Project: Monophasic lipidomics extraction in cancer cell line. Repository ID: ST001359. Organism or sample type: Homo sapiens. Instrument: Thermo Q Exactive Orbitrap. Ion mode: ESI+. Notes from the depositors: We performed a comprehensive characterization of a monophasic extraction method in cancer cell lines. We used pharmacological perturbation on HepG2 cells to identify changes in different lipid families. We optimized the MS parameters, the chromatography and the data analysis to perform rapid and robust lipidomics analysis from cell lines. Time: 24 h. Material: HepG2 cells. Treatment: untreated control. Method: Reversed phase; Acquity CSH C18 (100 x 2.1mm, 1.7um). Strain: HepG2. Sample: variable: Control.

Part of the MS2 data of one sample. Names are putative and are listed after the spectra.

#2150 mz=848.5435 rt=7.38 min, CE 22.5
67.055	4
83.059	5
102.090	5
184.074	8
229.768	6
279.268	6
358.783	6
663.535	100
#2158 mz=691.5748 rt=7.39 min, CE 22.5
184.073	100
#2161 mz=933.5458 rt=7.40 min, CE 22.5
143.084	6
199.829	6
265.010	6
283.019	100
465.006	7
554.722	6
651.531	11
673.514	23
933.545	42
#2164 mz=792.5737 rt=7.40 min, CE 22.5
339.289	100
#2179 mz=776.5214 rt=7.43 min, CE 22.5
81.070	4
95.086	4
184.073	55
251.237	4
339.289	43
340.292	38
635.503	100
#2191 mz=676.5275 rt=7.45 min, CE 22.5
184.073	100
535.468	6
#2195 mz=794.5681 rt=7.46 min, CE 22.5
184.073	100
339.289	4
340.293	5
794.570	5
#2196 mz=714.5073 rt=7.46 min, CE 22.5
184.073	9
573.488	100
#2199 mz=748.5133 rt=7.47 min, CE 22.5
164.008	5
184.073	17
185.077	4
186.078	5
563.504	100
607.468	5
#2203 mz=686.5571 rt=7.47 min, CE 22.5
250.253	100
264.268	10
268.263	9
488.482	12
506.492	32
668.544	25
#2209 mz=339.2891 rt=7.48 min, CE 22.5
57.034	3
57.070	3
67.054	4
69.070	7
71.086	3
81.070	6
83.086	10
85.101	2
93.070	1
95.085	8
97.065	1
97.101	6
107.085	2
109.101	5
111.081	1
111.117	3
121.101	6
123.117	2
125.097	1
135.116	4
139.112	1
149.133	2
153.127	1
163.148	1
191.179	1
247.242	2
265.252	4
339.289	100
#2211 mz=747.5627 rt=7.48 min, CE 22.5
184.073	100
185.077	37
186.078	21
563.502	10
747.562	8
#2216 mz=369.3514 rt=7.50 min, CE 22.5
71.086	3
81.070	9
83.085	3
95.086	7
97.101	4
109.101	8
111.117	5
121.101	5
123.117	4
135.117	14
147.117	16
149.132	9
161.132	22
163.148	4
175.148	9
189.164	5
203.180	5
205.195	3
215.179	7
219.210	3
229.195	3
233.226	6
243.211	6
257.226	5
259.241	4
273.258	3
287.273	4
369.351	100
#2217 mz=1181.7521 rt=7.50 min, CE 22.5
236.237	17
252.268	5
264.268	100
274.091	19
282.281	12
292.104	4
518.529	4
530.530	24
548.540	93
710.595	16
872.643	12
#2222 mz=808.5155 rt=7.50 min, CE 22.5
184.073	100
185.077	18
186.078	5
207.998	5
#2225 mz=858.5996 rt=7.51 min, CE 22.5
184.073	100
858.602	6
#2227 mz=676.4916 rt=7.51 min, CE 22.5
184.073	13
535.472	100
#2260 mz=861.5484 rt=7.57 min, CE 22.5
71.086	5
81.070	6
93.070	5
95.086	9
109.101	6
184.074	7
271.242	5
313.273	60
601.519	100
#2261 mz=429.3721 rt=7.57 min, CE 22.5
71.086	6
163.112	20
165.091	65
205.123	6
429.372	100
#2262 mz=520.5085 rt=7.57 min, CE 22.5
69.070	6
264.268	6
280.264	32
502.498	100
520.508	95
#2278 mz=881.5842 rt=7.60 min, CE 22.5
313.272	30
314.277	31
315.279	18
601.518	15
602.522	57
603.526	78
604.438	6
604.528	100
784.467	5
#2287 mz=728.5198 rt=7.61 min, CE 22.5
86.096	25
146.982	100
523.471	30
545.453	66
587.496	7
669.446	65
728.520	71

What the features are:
2150 (848.5435): [M+H]+ of PS 41:7, C47H78NO10P (rule-based lipid annotation). Only the total of carbons and double bonds is known.
Peak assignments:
  279.268 C19H35O+
  67.055 C5H7+
2158 (691.5748): C38H80N2O6P+; most likely C38H79N2O6P as [M+H]+. No structure assigned.
Peak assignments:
  184.073 C5H15NO4P+
2161 (933.5458): Lipid PI 40:6 (C49H83O13P, [M+Na]+); chains and positions are not fixed. (p = 0.96).
Peak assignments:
  933.545 C49H83NaO13P+ (precursor)
  283.019 C6H13NaO9P+
2164 (792.5737): Ion formula probably C42H83NO10P+.
Peak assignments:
  339.289 C21H39O3+
2179 (776.5214): Ion formula C44H75NO8P+; adduct and structure open. Class: Glycerophospholipids. (p = 0.99).
Peak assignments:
  635.503 C42H67O4+ loss of C2H8NO4P
  339.289 C21H39O3+
  251.237 C17H31O+
  184.073 C5H15NO4P+
  95.086 C7H11+
  81.070 C6H9+
2191 (676.5275): Level 3: PC O-29:1 | C37H74NO7P | [M+H]+.
Peak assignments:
  184.073 C5H15NO4P+
2195 (794.5681): Ion formula C45H81NO8P+; adduct and structure open. Class: Glycerophospholipids. (p = 0.98).
Peak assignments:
  794.570 C45H81NO8P+ (precursor)
  339.289 C21H39O3+
  184.073 C5H15NO4P+
2196 (714.5073): Ion formula C39H73NO8P+; adduct and structure open. (p = 1.00).
Peak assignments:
  573.488 C37H65O4+ loss of C2H8NO4P
  184.073 C5H15NO4P+
2199 (748.5133): Fragments are those of a phosphatidylserine. Mass fits PS 33:1, C39H74NO10P, as [M+H]+. Only the total of carbons and double bonds is known.
Peak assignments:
  607.468 C33H68O7P+ loss of C6H7NO3
  563.504 C36H67O4+ loss of C3H8NO6P
2203 (686.5571): C39H76NO8+; most likely C39H75NO8 as [M+H]+. No structure assigned.
Peak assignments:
  668.544 C39H74NO7+ loss of H2O
  506.492 C33H64NO2+ loss of C6H12O6
  488.482 C33H62NO+ loss of C6H14O7
  268.263 C17H34NO+
  264.268 C18H34N+
  250.253 C17H32N+
2209 (339.2891): Ion formula C21H39O3+; adduct and structure open. Class: Glycerolipids. May be an in-source fragment. (p = 1.00).
Peak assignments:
  339.289 C21H39O3+ (precursor)
  265.252 C18H33O+ loss of C3H6O2
  247.242 C18H31+ loss of C3H8O3
  191.179 C14H23+ loss of C7H16O3
  163.148 C12H19+ loss of C9H20O3
  153.127 C10H17O+ loss of C11H22O2
  149.133 C11H17+ loss of C10H22O3
  139.112 C9H15O+
  135.116 C10H15+
  125.097 C8H13O+
  123.117 C9H15+
  121.101 C9H13+
  111.117 C8H15+
  111.081 C7H11O+
  109.101 C8H13+
  107.085 C8H11+
  97.101 C7H13+
  97.065 C6H9O+
  95.085 C7H11+
  93.070 C7H9+
  85.101 C6H13+
  83.086 C6H11+
  81.070 C6H9+
  71.086 C5H11+
  69.070 C5H9+
  67.054 C5H7+
  57.070 C4H9+
  57.034 C3H5O+
2211 (747.5627): Ion formula C40H80N2O8P+; adduct and structure open. This ion alone may not settle the call. (p = 0.92).
Peak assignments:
  747.562 C40H80N2O8P+ (precursor)
  184.073 C5H15NO4P+
2216 (369.3514): Ion formula C27H45+; adduct and structure open. (p = 1.00).
Peak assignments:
  369.351 C27H45+ (precursor)
  287.273 C21H35+ loss of C6H10
  273.258 C20H33+ loss of C7H12
  259.241 C19H31+ loss of C8H14
  257.226 C19H29+ loss of C8H16
  243.211 C18H27+ loss of C9H18
  233.226 C17H29+ loss of C10H16
  229.195 C17H25+ loss of C10H20
  219.210 C16H27+ loss of C11H18
  215.179 C16H23+ loss of C11H22
  205.195 C15H25+ loss of C12H20
  203.180 C15H23+ loss of C12H22
  189.164 C14H21+ loss of C13H24
  175.148 C13H19+ loss of C14H26
  163.148 C12H19+
  161.132 C12H17+
  149.132 C11H17+
  147.117 C11H15+
  135.117 C10H15+
  123.117 C9H15+
  121.101 C9H13+
  111.117 C8H15+
  109.101 C8H13+
  97.101 C7H13+
  95.086 C7H11+
  83.085 C6H11+
  81.070 C6H9+
  71.086 C5H11+
2217 (1181.7521): C59H109N2O21+; most likely C59H108N2O21 as [M+H]+. No structure assigned. (p = 0.96).
Peak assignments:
  872.643 C48H90NO12+
  710.595 C42H80NO7+
  518.529 C35H68NO+
  292.104 C11H18NO8+
  274.091 C11H16NO7+
  264.268 C18H34N+
  252.268 C17H34N+
  236.237 C16H30N+
Chance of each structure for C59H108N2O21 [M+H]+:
  49% GM3 d18:1/18:0, CCCCCCCCCCCCCC=CC(O)C(COC1OC(CO)C(OC2OC(CO)C(O)C(OC3(C(=O)O)CC(O)C(NC(C)=O)C(C(O)C(O)CO)O3)C2O)C(O)C1O)NC(=O)CCCCCCCCCCCCCCCCC
  8% CCCCCCCCCCCCCC=CC(O)C(COC1OC(CO)C(OC2OC(COC3(C(=O)O)CC(O)C(NC(C)=O)C(C(O)C(O)CO)O3)C(O)C(O)C2O)C(O)C1O)NC(=O)CCCCCCCCCCCCCCCCC
  4% CCCCCCCCCCCCCC=CC(O)C(COC1OC(CO)C(OC2OC(CO)C(O)C(OC3C(C(=O)O)OC(C(O)C(O)CO)C(NC(C)=O)C3O)C2O)C(O)C1O)NC(=O)CCCCCCCCCCCCCCCCC
  39% something else
2222 (808.5155): Lipid PS 38:6 (C44H74NO10P, [M+H]+); chains and positions are not fixed.
Peak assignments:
  184.073 C5H15NO4P+
2225 (858.5996): C50H85NO8P+; most likely C50H84NO8P as [M+H]+. No structure assigned.
Peak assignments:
  858.602 C50H85NO8P+ (precursor)
  184.073 C5H15NO4P+
2227 (676.4916): Ion formula C36H71NO8P+; adduct and structure open.
Peak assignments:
  535.472 C34H63O4+ loss of C2H8NO4P
  184.073 C5H15NO4P+
2260 (861.5484): C45H82O13P+; most likely C45H81O13P as [M+H]+. No structure assigned.
Peak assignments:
  601.519 C39H69O4+
  313.273 C19H37O3+
  271.242 C20H31+
  109.101 C8H13+
  95.086 C7H11+
  93.070 C7H9+
  81.070 C6H9+
  71.086 C5H11+
2261 (429.3721): Ion formula C29H49O2+; adduct and structure open.
Peak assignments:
  429.372 C29H49O2+ (precursor)
  205.123 C13H17O2+
  165.091 C10H13O2+
  163.112 C11H15O+
  71.086 C5H11+
Chance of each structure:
  25% Cc1c(C)c2c(c(C)c1O)CCC(C)(C=CCC(C)CCCC(C)CCCC(C)C)O2 as [M+H]+
  5% 13-hydroxy-alpha-tocopherol, Cc1c(C)c2c(c(C)c1O)CCC(C)(CCCC(C)CCCC(C)CCCC(C)CO)O2 as [M+H-H2O]+
  4% C=C(C)C(CCC(C)CCCC(C)C)CCC1(C)CCc2c(C)c(O)c(C)c(C)c2O1 as [M+H]+
  4% Cc1c(C)c2c(c(C)c1O)CCC(C)(CCCC(C)CCCC(C)CCCC(C)(C)O)O2 as [M+H-H2O]+
  62% something else
2262 (520.5085): Ion formula C34H66NO2+; adduct and structure open. (p = 0.97).
Peak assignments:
  520.508 C34H66NO2+ (precursor)
  502.498 C34H64NO+ loss of H2O
  280.264 C18H34NO+
  264.268 C18H34N+
  69.070 C5H9+
2278 (881.5842): No annotation.
2287 (728.5198): Ion formula C38H76NNaO8P+; adduct and structure open. (p = 0.96).
Peak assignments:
  728.520 C38H76NNaO8P+ (precursor)
  669.446 C35H67NaO8P+ loss of C3H9N
  146.982 C2H5NaO4P+
  86.096 C5H12N+
